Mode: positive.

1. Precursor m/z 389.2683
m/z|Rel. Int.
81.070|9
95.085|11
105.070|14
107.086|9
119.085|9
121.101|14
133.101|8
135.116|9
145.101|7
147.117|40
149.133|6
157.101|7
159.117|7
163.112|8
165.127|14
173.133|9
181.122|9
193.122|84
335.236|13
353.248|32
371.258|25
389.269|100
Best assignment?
The ion is C24H37O4+. (p = 1.00). Eluted at 5.0 min.
Annotated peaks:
- 389.269 = C24H37O4+ precursor
- 371.258 = C24H35O3+ (H2O lost)
- 353.248 = C24H33O2+ (2 H2O lost)
- 335.236 = C24H31O+ (3 H2O lost)
- 193.122 = C12H17O2+
- 181.122 = C11H17O2+
- 173.133 = C13H17+
- 165.127 = C11H17O+
- 163.112 = C11H15O+
- 159.117 = C12H15+
- 157.101 = C12H13+
- 149.133 = C11H17+
- 147.117 = C11H15+
- 145.101 = C11H13+
- 135.116 = C10H15+
- 133.101 = C10H13+
- 121.101 = C9H13+
- 119.085 = C9H11+
- 107.086 = C8H11+
- 105.070 = C8H9+
- 95.085 = C7H11+
- 81.070 = C6H9+

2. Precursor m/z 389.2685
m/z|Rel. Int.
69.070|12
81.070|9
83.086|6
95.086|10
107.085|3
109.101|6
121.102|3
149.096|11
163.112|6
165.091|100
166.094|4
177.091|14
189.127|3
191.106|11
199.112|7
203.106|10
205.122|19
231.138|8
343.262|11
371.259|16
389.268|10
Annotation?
The ion is C24H37O4+. Likely class: Prenol lipids. (p = 1.00). Eluted at 6.3 min.
Annotated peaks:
- 389.268 = C24H37O4+ precursor
- 371.259 = C24H35O3+ (H2O lost)
- 343.262 = C23H35O2+ (CH2O2 lost)
- 231.138 = C15H19O2+
- 205.122 = C13H17O2+
- 203.106 = C13H15O2+
- 199.112 = C14H15O+
- 191.106 = C12H15O2+
- 177.091 = C11H13O2+
- 165.091 = C10H13O2+
- 163.112 = C11H15O+
- 149.096 = C10H13O+
- 109.101 = C8H13+
- 95.086 = C7H11+
- 83.086 = C6H11+
- 81.070 = C6H9+
- 69.070 = C5H9+

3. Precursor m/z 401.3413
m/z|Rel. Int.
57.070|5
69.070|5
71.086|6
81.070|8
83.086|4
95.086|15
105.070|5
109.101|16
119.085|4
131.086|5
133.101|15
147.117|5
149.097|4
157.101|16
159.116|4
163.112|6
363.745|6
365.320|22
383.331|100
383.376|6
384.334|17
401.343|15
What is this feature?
The ion is C27H45O2+. (p = 1.00). Eluted at 6.9 min.
Annotated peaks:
- 401.343 = C27H45O2+ precursor
- 383.331 = C27H43O+ (H2O lost)
- 365.320 = C27H41+ (2 H2O lost)
- 163.112 = C11H15O+
- 159.116 = C12H15+
- 157.101 = C12H13+
- 149.097 = C10H13O+
- 147.117 = C11H15+
- 133.101 = C10H13+
- 131.086 = C10H11+
- 119.085 = C9H11+
- 109.101 = C8H13+
- 105.070 = C8H9+
- 95.086 = C7H11+
- 83.086 = C6H11+
- 81.070 = C6H9+
- 71.086 = C5H11+
- 69.070 = C5H9+
- 57.070 = C4H9+

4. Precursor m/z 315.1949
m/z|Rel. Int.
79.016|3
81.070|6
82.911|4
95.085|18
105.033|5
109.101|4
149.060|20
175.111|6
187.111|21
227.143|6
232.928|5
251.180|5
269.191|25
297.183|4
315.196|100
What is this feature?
The ion is C20H27O3+. (p = 1.00). Eluted at 5.6 min.
Annotated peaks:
- 315.196 = C20H27O3+ precursor
- 269.191 = C19H25O+ (CH2O2 lost)
- 251.180 = C19H23+ (CH2O2 + H2O lost)
- 227.143 = C16H19O+ (C4H8O2 lost)
- 187.111 = C13H15O+
- 175.111 = C12H15O+
- 149.060 = C9H9O2+
- 109.101 = C8H13+
- 105.033 = C7H5O+
- 95.085 = C7H11+
- 81.070 = C6H9+

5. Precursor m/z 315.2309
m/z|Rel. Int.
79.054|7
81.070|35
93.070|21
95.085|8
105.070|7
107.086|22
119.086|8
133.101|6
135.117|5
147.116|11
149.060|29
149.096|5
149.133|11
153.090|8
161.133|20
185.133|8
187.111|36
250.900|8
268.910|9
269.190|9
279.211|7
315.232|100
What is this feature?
The ion is C21H31O2+. (p = 1.00). Eluted at 6.4 min.
Candidates, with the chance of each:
- oxymetholone, CC12CC(=CO)C(=O)CC1CCC1C2CCC2(C)C1CCC2(C)O as [M+H-H2O]+ (19%)
- Alfaxalone, CC(=O)C1CCC2C3CCC4CC(O)CCC4(C)C3C(=O)CC12C as [M+H-H2O]+ (6%)
- CC12CCC3C(CCC4CCCCC43C)C1CC=C2C(=O)C(O)O as [M+H-H2O]+ (5%)
- 3alpha-Hydroxytibolone, C#CC1(O)CCC2C3C(C)CC4=C(CCC(O)C4)C3CCC21C as [M+H]+ (5%)
- not listed (65%)
Annotated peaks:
- 315.232 = C21H31O2+ precursor
- 279.211 = C21H27+ (2 H2O lost)
- 269.190 = C19H25O+ (C2H6O lost)
- 187.111 = C13H15O+
- 185.133 = C14H17+
- 161.133 = C12H17+
- 153.090 = C9H13O2+
- 149.133 = C11H17+
- 149.096 = C10H13O+
- 149.060 = C9H9O2+
- 147.116 = C11H15+
- 135.117 = C10H15+
- 133.101 = C10H13+
- 119.086 = C9H11+
- 107.086 = C8H11+
- 105.070 = C8H9+
- 95.085 = C7H11+
- 93.070 = C7H9+
- 81.070 = C6H9+
- 79.054 = C6H7+

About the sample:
Species: Rattus norvegicus
MS platform: maXis
Run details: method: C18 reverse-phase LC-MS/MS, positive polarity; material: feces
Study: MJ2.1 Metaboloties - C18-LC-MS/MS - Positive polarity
